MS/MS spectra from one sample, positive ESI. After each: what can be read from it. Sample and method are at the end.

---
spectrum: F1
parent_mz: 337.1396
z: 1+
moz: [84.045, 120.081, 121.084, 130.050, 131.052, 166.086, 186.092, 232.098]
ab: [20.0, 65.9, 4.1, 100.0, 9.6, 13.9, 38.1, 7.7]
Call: C16H21N2O6+; most likely C16H20N2O6 as [M+H]+. No structure assigned. Class: Carboxylic acids and derivatives. Confidence 0.99. RT 3.4 min.
Peak assignments: 232.098 C13H14NO3+ | 186.092 C12H12NO+ | 166.086 C9H12NO2+ | 130.050 C5H8NO3+ | 120.081 C8H10N+
Structure candidates for C16H20N2O6 [M+H]+, most likely first: CC(=O)NC(CCC(=O)NC(Cc1ccccc1)C(=O)O)C(=O)O (in silico): 0.19 | something else: 0.81

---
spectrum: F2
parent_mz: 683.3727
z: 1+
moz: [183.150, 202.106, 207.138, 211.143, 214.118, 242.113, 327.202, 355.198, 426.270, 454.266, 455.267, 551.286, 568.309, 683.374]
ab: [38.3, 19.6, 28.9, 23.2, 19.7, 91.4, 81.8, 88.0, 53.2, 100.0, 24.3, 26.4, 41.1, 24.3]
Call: C30H51N8O10+; most likely C30H50N8O10 as [M+H]+. No structure assigned. Class: Polypeptides. Confidence 0.99. RT 3.4 min.
Peak assignments: 683.374 C30H51N8O10+ (precursor) | 568.309 C25H42N7O8+ | 242.113 C10H16N3O4+ | 214.118 C9H16N3O3+ | 211.143 C9H17N5O+• | 207.138 C13H19O2+ | 183.150 C10H19N2O+

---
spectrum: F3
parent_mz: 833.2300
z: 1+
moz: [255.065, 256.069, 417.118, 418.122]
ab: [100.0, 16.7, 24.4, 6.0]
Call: Composition C42H41O18+; not identified further. Confidence 0.96. RT 3.5 min.
Peak assignments: 417.118 C21H21O9+ | 255.065 C15H11O4+
Structure candidates for C21H20O9 [2M+H]+, most likely first: Daidzin, O=c1c(-c2ccc(O)cc2)coc2cc(OC3OC(CO)C(O)C(O)C3O)ccc12: 0.30 | O=c1cc(-c2ccccc2)oc2cc(OC3OC(CO)C(O)C(O)C3O)cc(O)c12: 0.11 | Toringin, O=c1cc(-c2ccccc2)oc2cc(O)cc(OC3OC(CO)C(O)C(O)C3O)c12: 0.03 | O=c1cc(-c2ccc(OC3OC(CO)C(O)C(O)C3O)c(O)c2)oc2ccccc12: 0.03 | something else: 0.53

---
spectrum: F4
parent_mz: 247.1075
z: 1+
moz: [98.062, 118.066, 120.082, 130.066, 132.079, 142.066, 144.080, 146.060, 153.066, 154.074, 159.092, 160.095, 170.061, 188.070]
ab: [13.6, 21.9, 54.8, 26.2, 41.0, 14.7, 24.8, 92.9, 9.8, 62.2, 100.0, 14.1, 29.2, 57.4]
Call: C13H14N2O3, [M+H]+: N-Acetyltryptophan or an isomer (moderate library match). CC(O)=NC(Cc1c[nH]c2ccccc12)C(=O)O. RT 3.7 min.
Peak assignments: 188.070 C11H10NO2+ (loss of C2H5NO) | 170.061 C11H8NO+ (loss of C2H7NO2) | 159.092 C10H11N2+ (loss of C3H4O3) | 146.060 C9H8NO+ | 144.080 C10H10N+ | 142.066 C10H8N+ | 130.066 C9H8N+ | 118.066 C8H8N+

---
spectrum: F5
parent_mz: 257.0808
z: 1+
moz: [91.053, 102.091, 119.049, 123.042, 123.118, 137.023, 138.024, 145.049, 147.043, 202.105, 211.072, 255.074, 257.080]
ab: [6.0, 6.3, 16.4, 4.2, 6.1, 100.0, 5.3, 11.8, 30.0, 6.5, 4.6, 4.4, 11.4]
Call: Tentative composition C15H13O4+. May be an in-source fragment. Confidence 0.89. RT 3.7 min.
Peak assignments: 147.043 C9H7O2+ | 137.023 C7H5O3+ | 119.049 C8H7O+ | 91.053 C7H7+

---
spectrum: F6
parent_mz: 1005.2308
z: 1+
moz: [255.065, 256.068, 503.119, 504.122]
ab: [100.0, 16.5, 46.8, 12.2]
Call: Composition C48H45O24+; not identified further. Confidence 0.95. RT 3.9 min.
Peak assignments: 503.119 C24H23O12+ | 255.065 C15H11O4+
Structure candidates for C24H22O12 [2M+H]+, most likely first: Malonyldaidzin, O=C(O)CC(=O)OCC1OC(Oc2ccc3c(=O)c(-c4ccc(O)cc4)coc3c2)C(O)C(O)C1O: 0.30 | O=C(O)CC(=O)OCC1OC(Oc2cc(O)c3c(=O)cc(-c4ccccc4)oc3c2)C(O)C(O)C1O: 0.04 | something else: 0.66

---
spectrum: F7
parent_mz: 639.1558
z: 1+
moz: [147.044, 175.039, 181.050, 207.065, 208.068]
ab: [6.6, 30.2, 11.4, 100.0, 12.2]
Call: Composition C28H31O17+; not identified further. Class: Organooxygen compounds. Confidence 0.99. RT 4.0 min.
Peak assignments: 207.065 C11H11O4+ | 181.050 C9H9O4+ | 175.039 C10H7O3+ | 147.044 C9H7O2+

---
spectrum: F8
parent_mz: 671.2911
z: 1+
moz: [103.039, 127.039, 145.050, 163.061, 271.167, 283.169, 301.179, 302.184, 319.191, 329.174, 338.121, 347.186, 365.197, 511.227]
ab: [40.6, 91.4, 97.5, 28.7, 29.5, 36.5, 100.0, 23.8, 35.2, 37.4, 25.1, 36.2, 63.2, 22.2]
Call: Composition C32H47O15+; not identified further. Confidence 0.93. RT 4.0 min.
Peak assignments: 365.197 C20H29O6+ | 347.186 C20H27O5+ | 329.174 C20H25O4+ | 319.191 C19H27O4+ | 301.179 C19H25O3+ | 283.169 C19H23O2+ | 145.050 C6H9O4+ | 127.039 C6H7O3+ | 103.039 C4H7O3+

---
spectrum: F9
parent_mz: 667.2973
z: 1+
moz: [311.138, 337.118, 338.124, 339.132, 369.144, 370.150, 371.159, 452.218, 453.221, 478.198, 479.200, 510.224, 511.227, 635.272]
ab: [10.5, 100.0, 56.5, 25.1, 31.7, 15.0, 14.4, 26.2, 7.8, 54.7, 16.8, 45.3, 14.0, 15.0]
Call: C34H43N4O10+; most likely C34H42N4O10 as [M+H]+. No structure assigned. Confidence 0.95. RT 4.1 min.
Peak assignments: 635.272 C33H39N4O9+ (loss of CH4O) | 510.224 C27H32N3O7+ | 478.198 C26H28N3O6+ | 452.218 C25H30N3O5+ | 371.159 C20H23N2O5+ | 369.144 C20H21N2O5+ | 339.132 C16H21NO7+• | 338.124 C16H20NO7+ | 337.118 C19H17N2O4+ | 311.138 C18H19N2O3+
Structure candidates for C34H42N4O10 [M+H]+, most likely first: COC(=O)C1C(=O)c2c([nH]c(CC3NC(=O)C(C)=C3CCO)c2C)C1c1[nH]c(CC2NC(=O)C(C(O)CO)=C2C)c(C)c1CCC(=O)O (in silico): 0.16 | something else: 0.84

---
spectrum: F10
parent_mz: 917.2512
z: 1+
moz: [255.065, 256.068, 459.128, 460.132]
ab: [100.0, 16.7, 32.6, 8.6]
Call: Composition C46H45O20+; not identified further. Confidence 0.95. RT 4.2 min.
Peak assignments: 459.128 C23H23O10+ | 255.065 C15H11O4+

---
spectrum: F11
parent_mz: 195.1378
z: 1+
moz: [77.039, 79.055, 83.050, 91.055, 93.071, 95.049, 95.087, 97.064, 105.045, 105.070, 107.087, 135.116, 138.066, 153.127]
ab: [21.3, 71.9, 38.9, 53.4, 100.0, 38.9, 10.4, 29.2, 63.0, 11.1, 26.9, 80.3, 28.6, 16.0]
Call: Composition C12H19O2+; not identified further. Confidence 1.00. RT 4.2 min.
Peak assignments: 153.127 C10H17O+ (loss of C2H2O) | 135.116 C10H15+ (loss of C2H4O2) | 107.087 C8H11+ (loss of C4H8O2) | 105.070 C8H9+ (loss of C4H10O2) | 97.064 C6H9O+ (loss of C6H10O) | 95.049 C6H7O+ | 93.071 C7H9+ | 91.055 C7H7+ | 79.055 C6H7+ | 77.039 C6H5+
Structure candidates for C12H18O2 [M+H]+, most likely first: C=C(C)C1CC=C(C)C(OC(C)=O)C1: 0.11 | Myrtenyl acetate, CC(=O)OCC1=CCC2CC1C2(C)C: 0.08 | something else: 0.81

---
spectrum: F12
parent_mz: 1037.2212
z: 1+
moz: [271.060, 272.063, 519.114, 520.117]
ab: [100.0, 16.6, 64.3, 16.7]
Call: Composition C48H45O26+; not identified further. Confidence 0.96. RT 4.2 min.
Peak assignments: 519.114 C24H23O13+ | 271.060 C15H11O5+

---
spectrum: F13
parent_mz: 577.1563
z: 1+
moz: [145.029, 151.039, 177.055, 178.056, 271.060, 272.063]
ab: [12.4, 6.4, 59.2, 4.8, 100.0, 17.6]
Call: Composition C27H29O14+; not identified further. Confidence 1.00. RT 4.3 min.
Peak assignments: 271.060 C15H11O5+ | 177.055 C10H9O3+ | 151.039 C8H7O3+ | 145.029 C9H5O2+

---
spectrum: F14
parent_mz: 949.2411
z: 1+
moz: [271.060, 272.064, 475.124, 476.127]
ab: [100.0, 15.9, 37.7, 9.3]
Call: Composition C46H45O22+; not identified further. Confidence 0.98. RT 4.5 min.
Peak assignments: 475.124 C23H23O11+ | 271.060 C15H11O5+
Structure candidates for C23H22O11 [2M+H]+, most likely first: Acetylgenistin, CC(=O)OCC1OC(Oc2cc(O)c3c(=O)c(-c4ccc(O)cc4)coc3c2)C(O)C(O)C1O: 0.07 | Apigenin 7-O-(6''-O-acetylglucoside), CC(=O)OCC1OC(Oc2cc(O)c3c(=O)cc(-c4ccc(O)cc4)oc3c2)C(O)C(O)C1O: 0.04 | something else: 0.89

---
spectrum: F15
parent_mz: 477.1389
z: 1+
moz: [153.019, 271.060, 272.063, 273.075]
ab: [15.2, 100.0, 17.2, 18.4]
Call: C23H25O11+; most likely C23H24O11 as [M+H]+. No structure assigned. Confidence 0.90. RT 4.6 min.
Peak assignments: 273.075 C15H13O5+ | 271.060 C15H11O5+ | 153.019 C7H5O4+

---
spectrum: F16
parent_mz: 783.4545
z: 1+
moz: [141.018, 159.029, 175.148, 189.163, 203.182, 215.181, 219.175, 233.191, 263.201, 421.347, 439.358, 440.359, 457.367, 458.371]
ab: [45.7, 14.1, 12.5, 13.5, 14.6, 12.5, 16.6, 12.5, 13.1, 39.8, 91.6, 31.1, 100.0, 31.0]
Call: C41H67O14+; most likely C41H66O14 as [M+H]+. No structure assigned. Confidence 0.97. RT 4.7 min.
Peak assignments: 457.367 C30H49O3+ | 439.358 C30H47O2+ | 421.347 C30H45O+ | 263.201 C17H27O2+ | 233.191 C16H25O+ | 219.175 C15H23O+ | 189.163 C14H21+ | 175.148 C13H19+ | 159.029 C6H7O5+ | 141.018 C6H5O4+

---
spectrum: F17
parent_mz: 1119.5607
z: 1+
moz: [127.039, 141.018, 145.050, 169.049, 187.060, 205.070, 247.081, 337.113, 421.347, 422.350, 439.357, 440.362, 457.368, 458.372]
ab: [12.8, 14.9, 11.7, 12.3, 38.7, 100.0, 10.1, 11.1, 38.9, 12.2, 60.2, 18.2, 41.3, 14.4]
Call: C54H87O24+; most likely C54H86O24 as [M+H]+. No structure assigned. Confidence 0.90. RT 4.7 min.
Peak assignments: 457.368 C30H49O3+ | 439.357 C30H47O2+ | 421.347 C30H45O+ | 337.113 C13H21O10+ | 247.081 C10H15O7+ | 205.070 C8H13O6+ | 187.060 C8H11O5+ | 169.049 C8H9O4+ | 145.050 C6H9O4+ | 141.018 C6H5O4+ | 127.039 C6H7O3+

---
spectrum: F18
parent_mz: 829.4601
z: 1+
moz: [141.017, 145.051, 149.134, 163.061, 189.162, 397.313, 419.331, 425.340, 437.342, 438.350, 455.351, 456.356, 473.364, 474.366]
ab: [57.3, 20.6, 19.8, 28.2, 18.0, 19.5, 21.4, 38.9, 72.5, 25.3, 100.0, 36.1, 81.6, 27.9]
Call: C42H69O16+; most likely C42H68O16 as [M+H]+. No structure assigned. Confidence 0.93. RT 4.8 min.
Peak assignments: 473.364 C30H49O4+ | 455.351 C30H47O3+ | 438.350 C30H46O2+• | 437.342 C30H45O2+ | 419.331 C30H43O+ | 163.061 C6H11O5+

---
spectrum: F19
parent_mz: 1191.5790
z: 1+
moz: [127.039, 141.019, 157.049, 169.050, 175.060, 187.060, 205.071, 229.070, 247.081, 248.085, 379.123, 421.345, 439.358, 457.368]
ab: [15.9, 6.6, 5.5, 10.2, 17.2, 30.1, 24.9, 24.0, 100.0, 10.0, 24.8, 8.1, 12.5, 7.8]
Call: Composition C57H91O26+; not identified further. Confidence 0.98. RT 4.8 min.
Peak assignments: 457.368 C30H49O3+ | 439.358 C30H47O2+ | 421.345 C30H45O+ | 379.123 C15H23O11+ | 247.081 C10H15O7+ | 229.070 C10H13O6+ | 205.071 C8H13O6+ | 187.060 C8H11O5+ | 175.060 C7H11O5+ | 169.050 C8H9O4+ | 157.049 C7H9O4+ | 141.019 C6H5O4+ | 127.039 C6H7O3+

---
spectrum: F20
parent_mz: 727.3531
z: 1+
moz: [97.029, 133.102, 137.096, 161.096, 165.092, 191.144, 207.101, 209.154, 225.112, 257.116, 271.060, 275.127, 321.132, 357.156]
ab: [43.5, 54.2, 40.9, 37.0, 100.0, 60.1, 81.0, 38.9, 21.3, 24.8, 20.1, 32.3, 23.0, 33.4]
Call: Ion C39H45F2N8O4+; neutral C39H44F2N8O4, RDBE 21; structure open. RT 4.9 min.
Peak assignments: 225.112 C12H17O4+ | 209.154 C13H21O2+ | 161.096 C11H13O+

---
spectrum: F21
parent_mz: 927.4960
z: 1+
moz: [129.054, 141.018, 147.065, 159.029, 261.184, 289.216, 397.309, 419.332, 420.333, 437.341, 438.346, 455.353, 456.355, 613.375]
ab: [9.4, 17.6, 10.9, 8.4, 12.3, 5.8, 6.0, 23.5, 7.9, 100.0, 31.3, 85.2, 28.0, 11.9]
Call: C47H75O18+; most likely C47H74O18 as [M+H]+. No structure assigned. Confidence 0.95. RT 5.3 min.
Peak assignments: 613.375 C36H53O8+ | 455.353 C30H47O3+ | 437.341 C30H45O2+ | 419.332 C30H43O+ | 397.309 C27H41O2+ | 289.216 C19H29O2+ | 261.184 C17H25O2+ | 159.029 C6H7O5+ | 147.065 C6H11O4+ | 141.018 C6H5O4+ | 129.054 C6H9O3+

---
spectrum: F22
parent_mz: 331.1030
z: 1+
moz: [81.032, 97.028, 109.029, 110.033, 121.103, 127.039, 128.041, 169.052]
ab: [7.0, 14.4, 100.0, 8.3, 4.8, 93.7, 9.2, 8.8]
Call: Composition C14H19O9+; not identified further. Class: Carboxylic acids and derivatives. Confidence 1.00. RT 5.4 min.
Peak assignments: 127.039 C6H7O3+ | 109.029 C6H5O2+ | 97.028 C5H5O2+
Structure candidates for C14H20O10 [M+H-H2O]+, most likely first: CC(=O)OCC1OC(O)C(OC(C)=O)C(OC(C)=O)C1OC(C)=O: 0.18 | something else: 0.82

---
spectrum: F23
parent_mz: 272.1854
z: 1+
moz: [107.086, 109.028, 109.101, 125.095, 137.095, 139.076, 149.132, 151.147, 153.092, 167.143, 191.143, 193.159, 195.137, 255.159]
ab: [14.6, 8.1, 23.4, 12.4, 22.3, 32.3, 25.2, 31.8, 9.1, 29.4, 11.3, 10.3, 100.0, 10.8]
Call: C14H26NO4+; most likely C14H22O4 as [M+NH4]+. No structure assigned. Confidence 0.96. RT 5.5 min.
Peak assignments: 255.159 C14H23O4+ (loss of NH3) | 195.137 C12H19O2+ (loss of C2H7NO2) | 193.159 C13H21O+ (loss of CH5NO3) | 191.143 C13H19O+ (loss of CH7NO3) | 167.143 C11H19O+ | 139.076 C8H11O2+ | 137.095 C9H13O+ | 109.101 C8H13+ | 109.028 C6H5O2+ | 107.086 C8H11+

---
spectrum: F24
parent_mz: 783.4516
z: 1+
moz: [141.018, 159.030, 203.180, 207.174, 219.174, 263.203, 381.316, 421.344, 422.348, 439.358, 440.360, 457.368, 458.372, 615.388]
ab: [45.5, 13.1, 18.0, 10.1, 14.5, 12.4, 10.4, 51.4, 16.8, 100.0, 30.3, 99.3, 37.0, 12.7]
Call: C41H67O14+; most likely C41H66O14 as [M+H]+. No structure assigned. Confidence 0.97. RT 5.6 min.
Peak assignments: 615.388 C36H55O8+ | 457.368 C30H49O3+ | 439.358 C30H47O2+ | 381.316 C27H41O+ | 219.174 C15H23O+ | 207.174 C14H23O+ | 203.180 C15H23+ | 141.018 C6H5O4+

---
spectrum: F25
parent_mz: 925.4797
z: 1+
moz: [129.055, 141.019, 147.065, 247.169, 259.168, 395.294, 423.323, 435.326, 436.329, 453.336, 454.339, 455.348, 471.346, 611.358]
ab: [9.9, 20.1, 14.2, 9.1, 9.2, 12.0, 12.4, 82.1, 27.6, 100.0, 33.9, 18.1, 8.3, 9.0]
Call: Composition C47H73O18+; not identified further. Confidence 0.98. RT 5.7 min.
Peak assignments: 611.358 C36H51O8+ | 471.346 C30H47O4+ | 453.336 C30H45O3+ | 435.326 C30H43O2+ | 395.294 C27H39O2+ | 247.169 C16H23O2+ | 147.065 C6H11O4+ | 141.019 C6H5O4+ | 129.055 C6H9O3+
Structure candidates for C47H72O18 [M+H]+, most likely first: CC1OC(OC2C(OC3C(OC4CCC5(C)C(CCC6(C)C5CC=C5C7CC8(C)CC(OC8=O)C7(C)CCC56C)C4(C)CO)OC(C(=O)O)C(O)C3O)OCC(O)C2O)C(O)C(O)C1O: 0.21 | something else: 0.79

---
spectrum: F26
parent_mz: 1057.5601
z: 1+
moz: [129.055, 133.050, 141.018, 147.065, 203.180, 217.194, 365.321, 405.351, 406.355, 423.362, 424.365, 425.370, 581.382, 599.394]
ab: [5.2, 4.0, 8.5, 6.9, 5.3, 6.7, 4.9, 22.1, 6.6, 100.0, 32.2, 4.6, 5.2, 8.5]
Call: Composition C53H85O21+; not identified further. Confidence 0.94. RT 5.7 min.
Peak assignments: 599.394 C36H55O7+ | 423.362 C30H47O+ | 405.351 C30H45+ | 365.321 C27H41+ | 203.180 C15H23+ | 147.065 C6H11O4+ | 141.018 C6H5O4+ | 133.050 C5H9O4+ | 129.055 C6H9O3+

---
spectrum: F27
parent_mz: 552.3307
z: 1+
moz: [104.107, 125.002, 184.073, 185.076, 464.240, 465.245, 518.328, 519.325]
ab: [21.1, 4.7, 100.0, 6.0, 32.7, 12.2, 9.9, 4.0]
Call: C26H51NO9P+; most likely C26H50NO9P as [M+H]+. No structure assigned. Class: Glycerophospholipids. Confidence 0.98. RT 5.9 min.
Peak assignments: 464.240 C21H39NO8P+ (loss of C5H12O) | 184.073 C5H15NO4P+ | 104.107 C5H14NO+

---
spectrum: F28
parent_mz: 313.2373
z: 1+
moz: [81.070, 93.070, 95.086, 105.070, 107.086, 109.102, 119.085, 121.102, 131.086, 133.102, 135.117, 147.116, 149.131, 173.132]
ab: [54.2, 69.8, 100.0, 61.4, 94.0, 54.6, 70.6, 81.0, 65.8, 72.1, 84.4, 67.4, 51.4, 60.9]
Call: Composition C18H33O4+; not identified further. Confidence 1.00. RT 6.0 min.
Peak assignments: 147.116 C11H15+ | 135.117 C10H15+ | 133.102 C10H13+ | 131.086 C10H11+ | 121.102 C9H13+ | 119.085 C9H11+ | 109.102 C8H13+ | 107.086 C8H11+ | 105.070 C8H9+ | 95.086 C7H11+ | 93.070 C7H9+ | 81.070 C6H9+

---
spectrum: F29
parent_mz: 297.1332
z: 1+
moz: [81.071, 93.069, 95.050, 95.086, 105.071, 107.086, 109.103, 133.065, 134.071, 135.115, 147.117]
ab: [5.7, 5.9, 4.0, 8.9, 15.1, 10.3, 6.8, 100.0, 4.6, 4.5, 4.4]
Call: C15H21O6+; most likely C15H20O6 as [M+H]+. No structure assigned. Confidence 0.90. RT 6.0 min.
Peak assignments: 147.117 C11H15+ | 133.065 C9H9O+ | 107.086 C8H11+ | 95.086 C7H11+ | 95.050 C6H7O+ | 93.069 C7H9+ | 81.071 C6H9+

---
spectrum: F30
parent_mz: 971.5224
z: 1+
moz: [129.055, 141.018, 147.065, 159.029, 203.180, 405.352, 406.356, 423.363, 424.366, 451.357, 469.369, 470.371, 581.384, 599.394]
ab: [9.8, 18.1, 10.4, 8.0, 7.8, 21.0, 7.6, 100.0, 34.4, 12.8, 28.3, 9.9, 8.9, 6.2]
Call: C49H79O19+; most likely C49H78O19 as [M+H]+. No structure assigned. Confidence 0.95. RT 6.4 min.
Peak assignments: 599.394 C36H55O7+ | 581.384 C36H53O6+ | 469.369 C31H49O3+ | 451.357 C31H47O2+ | 423.363 C30H47O+ | 405.352 C30H45+ | 203.180 C15H23+ | 159.029 C6H7O5+ | 147.065 C6H11O4+ | 141.018 C6H5O4+ | 129.055 C6H9O3+

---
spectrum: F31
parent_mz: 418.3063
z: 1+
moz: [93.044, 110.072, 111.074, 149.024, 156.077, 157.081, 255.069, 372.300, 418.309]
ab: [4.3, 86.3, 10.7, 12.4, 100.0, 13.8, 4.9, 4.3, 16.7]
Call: C24H40N3O3+; most likely C24H39N3O3 as [M+H]+. No structure assigned. Confidence 0.97. RT 6.6 min.
Peak assignments: 418.309 C24H40N3O3+ (precursor) | 372.300 C23H38N3O+ (loss of CH2O2) | 156.077 C6H10N3O2+ | 149.024 C8H5O3+ | 110.072 C5H8N3+ | 93.044 C5H5N2+

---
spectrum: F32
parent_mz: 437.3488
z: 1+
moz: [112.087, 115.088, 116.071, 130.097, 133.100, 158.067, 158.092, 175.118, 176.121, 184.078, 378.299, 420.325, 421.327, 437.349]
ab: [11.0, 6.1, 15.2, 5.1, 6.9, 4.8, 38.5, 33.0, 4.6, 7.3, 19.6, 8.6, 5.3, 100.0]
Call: C24H45N4O3+; most likely C24H44N4O3 as [M+H]+. No structure assigned. Class: Carboxylic acids and derivatives. Confidence 0.98. RT 6.7 min.
Peak assignments: 437.349 C24H45N4O3+ (precursor) | 175.118 C6H15N4O2+ | 158.092 C6H12N3O2+ | 130.097 C5H12N3O+ | 116.071 C5H10NO2+ | 112.087 C5H10N3+

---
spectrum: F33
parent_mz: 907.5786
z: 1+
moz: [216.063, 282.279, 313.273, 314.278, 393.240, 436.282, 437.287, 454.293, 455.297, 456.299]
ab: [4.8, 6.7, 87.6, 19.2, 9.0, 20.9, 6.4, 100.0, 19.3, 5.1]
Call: Composition C42H89N2O14P2+; not identified further. Confidence 1.00. RT 7.0 min.
Peak assignments: 454.293 C21H45NO7P+ | 436.282 C21H43NO6P+ | 393.240 C19H38O6P+ | 313.273 C19H37O3+ | 282.279 C18H36NO+ | 216.063 C5H15NO6P+

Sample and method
Source given for the study: food metagenome
Mass spectrometer: maXis
Study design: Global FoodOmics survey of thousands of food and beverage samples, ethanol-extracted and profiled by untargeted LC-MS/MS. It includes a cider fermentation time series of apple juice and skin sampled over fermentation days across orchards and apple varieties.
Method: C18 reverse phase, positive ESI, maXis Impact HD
Material: beverage
Extract: ethanol-water
Data set: GFOP - Food - Plate1-26;28
Keywords: Food, Global FoodOmics, GFOP, Beverage
